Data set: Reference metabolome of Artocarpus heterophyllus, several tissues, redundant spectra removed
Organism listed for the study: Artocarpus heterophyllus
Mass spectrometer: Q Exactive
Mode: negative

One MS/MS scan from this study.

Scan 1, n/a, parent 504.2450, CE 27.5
59.0126 : 19, 71.0126 : 10, 89.0232 : 14, 96.9589 : 25, 96.9683 : 6, 98.0236 : 100, 101.0232 : 7, 113.0236 : 5, 119.0340 : 6, 179.0558 : 6 "C5H6F3N4-"
-> Formula C22H34F3N5O5 ([M-H]-), rings plus double bonds: 7. No structure assigned.
